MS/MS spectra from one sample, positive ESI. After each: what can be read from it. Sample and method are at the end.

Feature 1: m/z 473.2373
95.0852(15%) = C7H11+
109.1006(59%) = C8H13+
119.0333(15%) = C4H7O4+
119.0849(26%) = C9H11+
121.1010(9%) = C9H13+
123.0800(14%) = C8H11O+
133.1007(19%) = C10H13+
135.1163(100%) = C10H15+
137.0957(16%) = C9H13O+
151.1114(8%) = C10H15O+
151.1478(12%) = C11H19+
175.1477(70%) = C13H19+
193.1583(64%) = C13H21O+
211.1688(20%) = C13H23O2+
Identity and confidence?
The ion is C23H37O10+. Class: Fatty Acyls. tR 658 s.

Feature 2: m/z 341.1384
137.0591(100%) = C8H9O2+
161.0591(14%) = C10H9O2+
175.0749(42%) = C11H11O2+
187.0749(16%) = C12H11O2+
191.0851(12%) = C15H11+
199.0747(16%) = C13H11O2+
219.0800(33%) = C16H11O+
231.0798(17%) = C17H11O+
247.0753(15%) = C17H11O2+
248.0835(13%)
251.1064(51%) = C17H15O2+
263.1065(11%) = C18H15O2+
277.0859(13%) = C18H13O3+
291.1013(13%) = C19H15O3+
Which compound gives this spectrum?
The ion is C20H21O5+. tR 649 s.

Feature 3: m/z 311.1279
137.0593(58%) = C8H9O2+
187.0750(13%) = C12H11O2+
191.0853(51%) = C15H11+
218.0721(20%) = C16H10O+•
219.0801(85%) = C16H11O+
236.0828(24%) = C16H12O2+•
247.0748(29%) = C17H11O2+
251.1064(100%) = C17H15O2+
261.0912(10%)
264.0784(15%)
279.1018(22%)
281.0809(22%)
296.1044(13%)
311.1300(9%) = precursor
Which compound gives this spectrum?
The ion is C19H19O4+. tR 646 s.

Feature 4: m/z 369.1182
81.0328(6%) = C5H5O+
91.0538(5%) = C7H7+
119.0486(19%) = C8H7O+
147.0437(23%) = C9H7O2+
175.0386(98%) = C10H7O3+
176.1420(5%)
192.0413(5%)
207.0648(100%) = C11H11O4+
248.1097(7%)
250.1266(6%)
280.1367(6%)
Annotation?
The ion is C17H21O9+. tR 643 s.

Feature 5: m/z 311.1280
105.0695(10%) = C8H9+
137.0592(52%) = C8H9O2+
187.0744(16%) = C12H11O2+
191.0850(56%) = C15H11+
219.0802(95%) = C16H11O+
236.0831(20%) = C16H12O2+•
247.0755(26%) = C17H11O2+
251.1067(100%) = C17H15O2+
261.0899(12%) = C18H13O2+
264.0783(19%)
279.1016(16%)
281.0809(14%)
296.1047(17%)
311.1245(10%) = precursor
Which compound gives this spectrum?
The ion is C19H19O4+. tR 650 s.

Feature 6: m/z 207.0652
91.0537(100%) = C7H7+
118.0408(9%)
119.0486(83%) = C8H7O+
132.0200(11%)
135.0434(7%) = C8H7O2+
146.0356(8%)
147.0437(57%) = C9H7O2+
149.0229(19%) = C8H5O3+
157.0389(8%)
164.0466(8%)
174.0312(7%)
175.0390(7%) = C10H7O3+
179.0700(11%) = C10H11O3+
192.0413(13%) = C10H8O4+•
Annotation?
The ion is C11H11O4+. tR 643 s.

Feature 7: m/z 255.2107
81.0695(23%) = C6H9+
95.0850(31%) = C7H11+
107.0849(30%) = C8H11+
119.0847(24%) = C9H11+
131.0852(16%) = C10H11+
143.0849(19%) = C11H11+
145.1006(19%) = C11H13+
159.1169(33%) = C12H15+
171.1167(18%) = C13H15+
173.1320(73%) = C13H17+
185.1322(73%) = C14H17+
199.1477(38%) = C15H19+
213.1633(18%) = C16H21+
255.2102(100%) = precursor
Identity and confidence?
The ion is C19H27+. tR 661 s.

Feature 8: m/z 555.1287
121.0275(7%) = C7H5O2+
257.1892(5%)
269.0799(29%) = C16H13O4+
335.0532(7%) = C19H11O6+
401.0667(5%)
417.0949(24%) = C24H17O7+
460.0928(5%)
505.0886(8%) = C30H17O8+
519.1051(4%) = C31H19O8+
522.0934(8%)
537.1170(100%) = C31H21O9+
Which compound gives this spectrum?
C31H23O10+; most likely C31H22O10 as [M+H]+. No structure assigned. tR 681 s.

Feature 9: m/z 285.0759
93.1207(1%)
147.1164(2%)
173.0588(1%) = C11H9O2+
183.2068(1%)
236.7753(1%)
242.0569(15%) = C14H10O4+•
253.0861(1%)
270.0520(22%) = C15H10O5+•
285.0754(100%) = precursor
What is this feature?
The ion is C16H13O5+. tR 653 s.

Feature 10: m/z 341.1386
137.0592(100%) = C8H9O2+
161.0593(11%) = C10H9O2+
175.0749(34%) = C11H11O2+
187.0754(13%) = C12H11O2+
191.0850(11%) = C15H11+
199.0748(12%) = C13H11O2+
219.0800(26%) = C16H11O+
231.0797(14%) = C17H11O+
247.0744(10%) = C17H11O2+
248.0824(10%) = C17H12O2+•
251.1065(39%) = C17H15O2+
259.0750(14%) = C18H11O2+
277.0856(11%) = C18H13O3+
291.1019(11%)
Annotation?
The ion is C20H21O5+. tR 654 s.

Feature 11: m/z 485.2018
119.0852(9%) = C9H11+
127.0379(5%) = C6H7O3+
147.1163(57%) = C11H15+
149.0600(9%) = C9H9O2+
149.1319(21%) = C11H17+
159.1165(9%) = C12H15+
173.1320(17%) = C13H17+
175.1480(10%) = C13H19+
191.1423(13%) = C13H19O+
201.1273(28%) = C14H17O+
207.1377(8%) = C13H19O2+
219.1376(100%) = C14H19O2+
237.1481(7%) = C14H21O3+
313.2726(9%)
What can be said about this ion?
The ion is C23H33O11+. tR 704 s.

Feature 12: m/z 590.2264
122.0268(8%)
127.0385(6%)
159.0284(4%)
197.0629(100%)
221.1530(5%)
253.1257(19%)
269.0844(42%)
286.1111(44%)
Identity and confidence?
Not annotated. tR 681 s.

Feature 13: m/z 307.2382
123.1164(13%) = C9H15+
216.1387(7%)
234.1486(100%) = C14H20NO2+
307.2374(6%) = precursor
What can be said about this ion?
The ion is C18H31N2O2+. tR 663 s.
Ranked candidates for C18H30N2O2 [M+H]+: 0.23 CC1CCC2C(=O)N(C3CC(C)(C)NC(C)(C)C3)C(=O)C2C1 | 0.06 CC1CCCc2c1c(O)n(C1CC(C)(C)NC(C)(C)C1)c2O | 0.71 not listed

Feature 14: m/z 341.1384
95.0851(17%) = C7H11+
137.0593(100%) = C8H9O2+
147.0799(11%) = C10H11O+
161.0594(11%) = C10H9O2+
175.0748(42%) = C11H11O2+
187.0754(17%) = C12H11O2+
199.0753(12%) = C13H11O2+
219.0801(28%) = C16H11O+
231.0797(19%) = C17H11O+
247.0750(11%) = C17H11O2+
248.0838(12%)
251.1068(34%)
279.1006(12%) = C18H15O3+
291.1013(14%) = C19H15O3+
Annotation?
The ion is C20H21O5+. tR 660 s.
Ranked candidates for C20H22O6 [M+H-H2O]+: 0.09 Dehydrodiconiferyl alcohol, COc1cc(C2Oc3c(OC)cc(C=CCO)cc3C2CO)ccc1O | 0.03 COc1cc(C2Oc3cc(C=CCO)cc(OC)c3C2CO)ccc1O | 0.88 not listed

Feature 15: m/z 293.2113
111.0799(100%) = C7H11O+
161.0957(10%) = C11H13O+
179.1063(9%) = C11H15O2+
195.9150(13%)
290.0665(10%)
Annotation?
The ion is C18H29O3+. tR 679 s.

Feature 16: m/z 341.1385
137.0227(12%) = C7H5O3+
137.0592(100%) = C8H9O2+
175.0748(43%) = C11H11O2+
187.0748(18%) = C12H11O2+
191.0856(11%) = C15H11+
199.0747(14%) = C13H11O2+
203.0859(13%)
219.0800(26%) = C16H11O+
231.0806(15%)
251.1067(44%) = C17H15O2+
259.0746(14%) = C18H11O2+
263.1060(12%) = C18H15O2+
279.1003(11%) = C18H15O3+
299.0549(19%)
Annotation?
The ion is C20H21O5+. tR 645 s.
Ranked candidates for C20H22O6 [M+H-H2O]+: 0.09 Dehydrodiconiferyl alcohol, COc1cc(C2Oc3c(OC)cc(C=CCO)cc3C2CO)ccc1O | 0.03 COc1cc(C2Oc3cc(C=CCO)cc(OC)c3C2CO)ccc1O | 0.88 not listed

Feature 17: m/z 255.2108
81.0694(29%) = C6H9+
95.0850(28%) = C7H11+
131.0849(31%) = C10H11+
143.0852(31%) = C11H11+
145.1007(51%) = C11H13+
147.1164(58%) = C11H15+
157.1011(28%) = C12H13+
159.1164(100%) = C12H15+
171.1166(29%) = C13H15+
173.1322(52%) = C13H17+
185.1319(31%) = C14H17+
187.1479(33%) = C14H19+
199.1474(55%) = C15H19+
255.2108(90%) = precursor
What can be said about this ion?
The ion is C19H27+. tR 669 s.

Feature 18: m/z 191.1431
91.0537(48%) = C7H7+
93.0699(20%) = C7H9+
95.0850(19%) = C7H11+
105.0695(59%) = C8H9+
107.0483(22%) = C7H7O+
119.0851(42%) = C9H11+
121.1004(25%) = C9H13+
131.0846(21%) = C10H11+
133.1010(33%) = C10H13+
135.0807(21%) = C9H11O+
145.1007(25%) = C11H13+
147.1167(33%) = C11H15+
176.1189(21%) = C12H16O+•
191.1420(100%) = precursor
Which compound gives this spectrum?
The ion is C13H19O+. tR 702 s.

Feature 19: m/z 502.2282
85.0279(4%) = C4H5O2+
127.0385(5%) = C6H7O3+
147.1164(28%) = C11H15+
149.0594(5%) = C9H9O2+
149.1320(19%) = C11H17+
173.1318(9%) = C13H17+
175.1481(6%) = C13H19+
191.1426(8%) = C13H19O+
201.1274(11%) = C14H17O+
207.1384(4%)
219.1377(100%) = C14H19O2+
237.1483(22%) = C14H21O3+
What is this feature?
C23H36NO11+; most likely C23H32O11 as [M+NH4]+. No structure assigned. tR 704 s.

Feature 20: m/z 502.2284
127.0383(9%) = C6H7O3+
134.1222(5%)
147.1164(33%) = C11H15+
149.1322(18%) = C11H17+
173.1322(12%) = C13H17+
175.1490(7%)
191.1423(11%) = C13H19O+
201.1279(13%)
219.1376(100%) = C14H19O2+
231.9442(6%)
237.1477(15%) = C14H21O3+
460.7622(6%)
What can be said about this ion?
C23H36NO11+; most likely C23H32O11 as [M+NH4]+. No structure assigned. tR 697 s.

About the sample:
MS platform: Orbitrap Fusion
Method: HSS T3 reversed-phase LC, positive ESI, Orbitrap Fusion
Run type: pooled QC
Study: Sorghum Root Metabolomics
Accession: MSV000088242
